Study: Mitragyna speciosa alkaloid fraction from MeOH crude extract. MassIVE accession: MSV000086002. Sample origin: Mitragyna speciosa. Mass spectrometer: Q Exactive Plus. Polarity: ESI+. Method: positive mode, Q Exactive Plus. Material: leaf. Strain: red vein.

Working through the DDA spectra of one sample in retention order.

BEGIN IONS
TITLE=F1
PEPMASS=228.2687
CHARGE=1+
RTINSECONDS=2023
57.0704 18 C4H9+
58.0656 67
62.0604 9
69.0701 4 C5H9+
71.0858 13 C5H11+
81.0701 6
83.0858 5 C6H11+
85.1015 5 C6H13+
95.0858 10
96.0809 11
109.1011 6
114.0915 9
124.0869 8
148.0868 5
175.1479 6
209.1655 8
212.2371 8 C14H30N+ (loss of CH4)
228.2682 100 C15H34N+ (precursor)
END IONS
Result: Composition C15H34N+; not identified further.

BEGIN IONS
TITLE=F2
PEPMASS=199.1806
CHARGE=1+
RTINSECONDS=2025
72.0448 6 C3H6NO+
74.0968 100 C4H12N+
75.1001 5
83.0858 5 C6H11+
100.0759 34 C5H10NO+ (loss of C6H13N)
114.0551 11
199.1805 43 C11H23N2O+ (precursor)
END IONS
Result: Likely formula C11H22N2O ([M+H]+, ion C11H23N2O+). Likely class: Organic carbonic acids and derivatives.
Candidates for C11H22N2O [M+H]+, with the chance of each: 3-cyclohexyl-1,1-diethylurea, CCN(CC)C(=O)NC1CCCCC1 0.20; not listed 0.80

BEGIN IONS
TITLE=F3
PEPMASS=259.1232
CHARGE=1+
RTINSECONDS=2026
166.0650 15 C12H8N+ (loss of C6H7N)
167.0728 84 C12H9N+•
168.0763 12
181.0757 5 C12H9N2+ (loss of C6H6)
259.1229 100 C18H15N2+ (precursor)
END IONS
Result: Likely formula C18H14N2 ([M+H]+, ion C18H15N2+). Likely class: Indoles and derivatives.
Candidates for C18H14N2 [M+H]+, with the chance of each: N-phenylcarbazol-9-amine, c1ccc(Nn2c3ccccc3c3ccccc32)cc1 0.39; not listed 0.61

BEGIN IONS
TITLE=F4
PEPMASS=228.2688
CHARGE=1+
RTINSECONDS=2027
57.0703 14 C4H9+
58.0656 43
62.0603 6
69.0702 3 C5H9+
71.0858 8 C5H11+
81.0699 3
85.1013 4 C6H13+
90.9769 3
95.0859 6
96.0809 6
109.1010 5
114.0914 5
124.0869 5
148.0867 3
175.1483 3
209.1648 5
212.2373 5 C14H30N+ (loss of CH4)
228.2684 100 C15H34N+ (precursor)
END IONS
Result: Composition C15H34N+; not identified further.

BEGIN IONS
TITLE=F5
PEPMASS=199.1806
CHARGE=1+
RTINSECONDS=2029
72.0447 6 C3H6NO+
74.0968 100 C4H12N+
75.1001 4
83.0857 5 C6H11+
100.0758 34 C5H10NO+ (loss of C6H13N)
114.0550 11
158.1541 4 C9H20NO+ (loss of C2H3N)
199.1805 44 C11H23N2O+ (precursor)
END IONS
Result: Likely formula C11H22N2O ([M+H]+, ion C11H23N2O+). Likely class: Organic carbonic acids and derivatives.
Candidates for C11H22N2O [M+H]+, with the chance of each: 3-cyclohexyl-1,1-diethylurea, CCN(CC)C(=O)NC1CCCCC1 0.20; not listed 0.80

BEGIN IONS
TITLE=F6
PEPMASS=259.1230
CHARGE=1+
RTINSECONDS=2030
166.0650 14 C12H8N+ (loss of C6H7N)
167.0728 87 C12H9N+•
168.0762 12
181.0755 5 C12H9N2+ (loss of C6H6)
259.1229 100 C18H15N2+ (precursor)
END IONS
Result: Likely formula C18H14N2 ([M+H]+, ion C18H15N2+). Likely class: Indoles and derivatives.
Candidates for C18H14N2 [M+H]+, with the chance of each: N-phenylcarbazol-9-amine, c1ccc(Nn2c3ccccc3c3ccccc32)cc1 0.39; not listed 0.61

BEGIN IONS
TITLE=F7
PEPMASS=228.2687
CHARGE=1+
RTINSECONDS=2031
57.0703 16 C4H9+
58.0655 75
62.0606 9
69.0701 7 C5H9+
71.0859 10 C5H11+
81.0700 4
83.0857 6 C6H11+
85.1013 5 C6H13+
90.9769 6
95.0857 12
96.0807 10
109.1013 7
114.0915 5
124.0868 7
148.0866 6
209.1649 9
212.2375 9 C14H30N+ (loss of CH4)
228.2682 100 C15H34N+ (precursor)
END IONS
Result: Composition C15H34N+; not identified further.

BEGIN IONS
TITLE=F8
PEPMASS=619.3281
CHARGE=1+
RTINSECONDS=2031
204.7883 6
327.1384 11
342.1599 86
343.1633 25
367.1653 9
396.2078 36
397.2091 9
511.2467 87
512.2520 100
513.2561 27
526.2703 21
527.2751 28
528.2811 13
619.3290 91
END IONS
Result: Unassigned.
